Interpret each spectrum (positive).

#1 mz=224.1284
58.0660 = 16 (C3H8N+); 79.0549 = 18 (C6H7+); 81.0342 = 46 (C5H5O+); 91.0547 = 16 (C7H7+); 93.0705 = 42 (C7H9+); 105.0704 = 21 (C8H9+); 120.0813 = 20 (C8H10N+); 121.0653 = 16 (C8H9O+); 160.1124 = 98 (C11H14N+ (CH2O2 + H2O lost)); 161.1166 = 20; 165.0550 = 42 (C9H9O3+ (C3H9N lost)); 178.1230 = 89 (C11H16NO+ (CH2O2 lost)); 179.1272 = 16; 188.0711 = 13; 206.0828 = 18; 206.1182 = 15 (C12H16NO2+ (H2O lost)); 207.1142 = 13; 224.1284 = 100 (precursor)
-> Ion formula C12H18NO3+; adduct and structure open. Estimated probability 1.00. Elutes at 3.6 min.

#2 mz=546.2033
69.0341 = 20 (C4H5O+); 81.0340 = 18 (C5H5O+); 84.0816 = 25; 85.0291 = 67 (C4H5O2+); 86.0969 = 11; 97.0291 = 24 (C5H5O2+); 99.0447 = 12 (C5H7O2+); 109.0289 = 30 (C6H5O2+); 127.0396 = 42 (C6H7O3+); 145.0497 = 22 (C6H9O4+); 163.0604 = 42 (C6H11O5+); 187.0606 = 100 (C8H11O5+); 188.0642 = 5; 205.0711 = 73 (C8H13O6+); 338.2758 = 4; 349.1127 = 15; 367.1671 = 4; 385.1776 = 14
-> Ion formula C20H36NO16+; adduct and structure open. Estimated probability 0.99. Elutes at 3.4 min.

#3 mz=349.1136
69.0343 = 32 (C4H5O+); 81.0342 = 32 (C5H5O+); 85.0291 = 78 (C4H5O2+); 97.0288 = 32 (C5H5O2+); 99.0445 = 14 (C5H7O2+); 107.0498 = 17 (C7H7O+); 109.0289 = 24 (C6H5O2+); 110.0716 = 5; 127.0394 = 47 (C6H7O3+); 145.0497 = 12 (C6H9O4+); 152.0532 = 77; 170.0639 = 21; 173.0451 = 12 (C7H9O5+); 180.1021 = 12; 187.0604 = 100 (C8H11O5+); 188.0749 = 10; 309.0944 = 26; 332.1150 = 21
-> Ion formula C14H21O10+; adduct and structure open. Estimated probability 0.99. Elutes at 3.1 min.

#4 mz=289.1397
69.0707 = 31 (C5H9+); 83.0611 = 28 (C4H7N2+); 84.0451 = 100 (C4H6NO+); 85.0291 = 27 (C4H5O2+); 102.0560 = 19 (C4H8NO2+); 107.0498 = 38 (C7H7O+); 126.0553 = 26 (C6H8NO2+); 129.0661 = 43 (C5H9N2O2+); 130.0503 = 97 (C5H8NO3+); 142.0867 = 40 (C7H12NO2+); 143.0704 = 30 (C7H11O3+); 147.0769 = 25 (C5H11N2O3+); 160.0970 = 23 (C7H14NO3+); 184.0972 = 20 (C9H14NO3+); 253.1188 = 37 (C12H17N2O4+ (2 H2O lost)); 271.1295 = 17 (C12H19N2O5+ (H2O lost)); 272.1147 = 18 (C12H18NO6+ (NH3 lost)); 272.1501 = 24
-> C12H21N2O6+; most likely C12H20N2O6 as [M+H]+. No structure assigned. Class: Carboxylic acids and derivatives. Estimated probability 0.99. Elutes at 3.6 min.
Structure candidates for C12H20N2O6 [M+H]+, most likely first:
- 7-[(4-amino-1-carboxy-4-oxobutyl)amino]-7-oxoheptanoic acid, NC(=O)CCC(NC(=O)CCCCCC(=O)O)C(=O)O (in silico) 0.12
- other 0.88

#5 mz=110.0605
53.0394 = 1 (C4H5+ (C2H3NO lost)); 55.0187 = 2 (C3H3O+ (C3H5N lost)); 55.0551 = 9 (C4H7+ (C2HNO lost)); 65.0394 = 5 (C5H5+ (CH3NO lost)); 67.0425 = 2; 67.0552 = 2 (C5H7+ (HNCO lost)); 68.0503 = 7 (C4H6N+ (C2H2O lost)); 69.0343 = 3 (C4H5O+ (C2H3N lost)); 80.0501 = 2 (C5H6N+ (CH2O lost)); 82.0374 = 2; 82.0532 = 2; 82.0658 = 15 (C5H8N+ (CO lost)); 83.0499 = 18 (C5H7O+ (HCN lost)); 83.0609 = 5; 92.0502 = 3 (C6H6N+ (H2O lost)); 93.0453 = 1; 94.0293 = 1 (C5H4NO+ (CH4 lost)); 110.0606 = 100 (precursor)
-> Ion formula C6H8NO+; adduct and structure open. Estimated probability 0.95. Elutes at 2.6 min.

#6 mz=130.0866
56.0503 = 3; 67.0551 = 3; 70.0659 = 3; 84.0451 = 11 (C4H6NO+ (C2H6O lost)); 84.0815 = 100 (C5H10N+ (CH2O2 lost)); 85.0291 = 4; 85.0656 = 3; 85.0847 = 11; 95.0497 = 3; 112.0761 = 2; 113.0602 = 2; 130.0867 = 42 (precursor)
-> Ion formula C6H12NO2+; adduct and structure open. Estimated probability 1.00. Elutes at 3.1 min.

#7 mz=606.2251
69.0343 = 35 (C4H5O+); 81.0343 = 43 (C5H5O+); 85.0291 = 62 (C4H5O2+); 97.0291 = 37 (C5H5O2+); 99.0448 = 20 (C5H7O2+); 109.0290 = 100 (C6H5O2+); 110.0322 = 6; 127.0395 = 71 (C6H7O3+); 128.0425 = 6; 145.0499 = 36 (C6H9O4+); 187.0606 = 90 (C8H11O5+); 188.0639 = 7; 205.0711 = 94 (C8H13O6+); 206.0745 = 9; 213.1238 = 5; 247.0817 = 18 (C10H15O7+); 391.1244 = 89; 392.1284 = 20
-> C22H40NO18+; most likely C22H36O18 as [M+NH4]+. No structure assigned. Estimated probability 0.99. Elutes at 2.6 min.

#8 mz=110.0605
55.0187 = 2 (C3H3O+ (C3H5N lost)); 55.0551 = 9 (C4H7+ (C2HNO lost)); 65.0394 = 4 (C5H5+ (CH3NO lost)); 67.0424 = 1; 67.0550 = 2 (C5H7+ (HNCO lost)); 68.0503 = 8 (C4H6N+ (C2H2O lost)); 69.0343 = 3 (C4H5O+ (C2H3N lost)); 80.0501 = 1 (C5H6N+ (CH2O lost)); 82.0375 = 1; 82.0533 = 2; 82.0659 = 8 (C5H8N+ (CO lost)); 83.0499 = 17 (C5H7O+ (HCN lost)); 83.0610 = 5; 92.0501 = 1 (C6H6N+ (H2O lost)); 93.0453 = 1; 93.0705 = 2; 94.0294 = 1 (C5H4NO+ (CH4 lost)); 110.0606 = 100 (precursor)
-> Ion formula C6H8NO+; adduct and structure open. Estimated probability 0.95. Elutes at 3.3 min.

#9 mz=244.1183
69.0342 = 18 (C4H5O+); 70.0660 = 27 (C4H8N+); 84.0815 = 28 (C5H10N+); 100.0761 = 21 (C5H10NO+); 111.0443 = 20 (C6H7O2+); 112.0761 = 21 (C6H10NO+); 124.0758 = 20 (C7H10NO+); 127.0392 = 24 (C6H7O3+); 139.0391 = 19 (C7H7O3+); 142.0325 = 29; 152.0708 = 57 (C8H10NO2+ (C3H8O3 lost)); 171.0651 = 18 (C8H11O4+ (C3H7NO lost)); 180.0658 = 100 (C9H10NO3+ (C2H8O2 lost)); 181.0692 = 19; 198.0764 = 22 (C9H12NO4+ (C2H6O lost)); 198.1127 = 22 (C10H16NO3+ (CH2O2 lost)); 226.1077 = 37 (C11H16NO4+ (H2O lost)); 244.1185 = 72 (precursor)
-> C11H18NO5+; most likely C11H17NO5 as [M+H]+. No structure assigned. Estimated probability 0.84. Elutes at 3.2 min.
Structure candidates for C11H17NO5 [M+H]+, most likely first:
- CC(C)C(NC(=O)CC=CCC(=O)O)C(=O)O (in silico) 0.12
- 1-(4-carboxy-3-methylbutanoyl)pyrrolidine-2-carboxylic acid, CC(CC(=O)O)CC(=O)N1CCCC1C(=O)O 0.03
- other 0.85

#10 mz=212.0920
86.0607 = 12 (C4H8NO+); 86.0971 = 25; 87.0447 = 18 (C4H7O2+); 98.0608 = 31 (C5H8NO+); 111.0446 = 31 (C6H7O2+); 124.0760 = 12 (C7H10NO+ (C3H4O3 lost)); 126.0555 = 23 (C6H8NO2+ (C4H6O2 lost)); 149.1075 = 12; 152.0711 = 14 (C8H10NO2+ (C2H4O2 lost)); 153.0552 = 14 (C8H9O3+ (C2H5NO lost)); 165.1028 = 16; 166.0865 = 19 (C9H12NO2+ (CH2O2 lost)); 177.1028 = 22; 183.0656 = 66 (C9H11O4+ (CH3N lost)); 194.0817 = 45 (C10H12NO3+ (H2O lost)); 195.0646 = 16; 195.1135 = 22; 212.0921 = 100 (precursor)
-> Ion formula C10H14NO4+; adduct and structure open. Estimated probability 0.99. Elutes at 2.6 min.

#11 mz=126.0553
53.0394 = 3 (C4H5+ (C2H3NO2 lost)); 55.0186 = 2 (C3H3O+ (C3H5NO lost)); 69.0342 = 13 (C4H5O+ (C2H3NO lost)); 71.0499 = 4 (C4H7O+ (C2HNO lost)); 80.0502 = 7 (C5H6N+ (CH2O2 lost)); 81.0342 = 15 (C5H5O+ (CH3NO lost)); 81.0706 = 3; 84.0451 = 2 (C4H6NO+ (C2H2O lost)); 84.9603 = 2; 85.0289 = 5 (C4H5O2+ (C2H3N lost)); 85.0656 = 5; 97.0290 = 4 (C5H5O2+ (CH3N lost)); 98.0607 = 2; 99.0448 = 3 (C5H7O2+ (HCN lost)); 108.0449 = 49 (C6H6NO+ (H2O lost)); 109.0289 = 14 (C6H5O2+ (NH3 lost)); 109.0483 = 5; 126.0554 = 100 (precursor)
-> Ion formula C6H8NO2+; adduct and structure open. Estimated probability 1.00. Elutes at 3.8 min.

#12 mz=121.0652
53.0395 = 8 (C4H5+ (C4H4O lost)); 65.0394 = 5 (C5H5+ (C3H4O lost)); 66.0473 = 6; 67.0551 = 5 (C5H7+ (C3H2O lost)); 76.0223 = 6; 79.0549 = 11 (C6H7+ (C2H2O lost)); 80.0501 = 4; 91.0549 = 28 (C7H7+ (CH2O lost)); 93.0455 = 5; 93.0705 = 47 (C7H9+ (CO lost)); 94.0420 = 17 (C6H6O+•); 94.0658 = 27; 94.0735 = 6; 95.0498 = 10 (C6H7O+ (C2H2 lost)); 103.0548 = 33 (C8H7+ (H2O lost)); 104.0583 = 6; 105.0705 = 15; 121.0653 = 100 (precursor)
-> Ion formula C8H9O+; adduct and structure open. Estimated probability 1.00. Elutes at 2.9 min.

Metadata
Species: Cyrtopodium glutiniferum
Acquired on: Q Exactive Plus
Study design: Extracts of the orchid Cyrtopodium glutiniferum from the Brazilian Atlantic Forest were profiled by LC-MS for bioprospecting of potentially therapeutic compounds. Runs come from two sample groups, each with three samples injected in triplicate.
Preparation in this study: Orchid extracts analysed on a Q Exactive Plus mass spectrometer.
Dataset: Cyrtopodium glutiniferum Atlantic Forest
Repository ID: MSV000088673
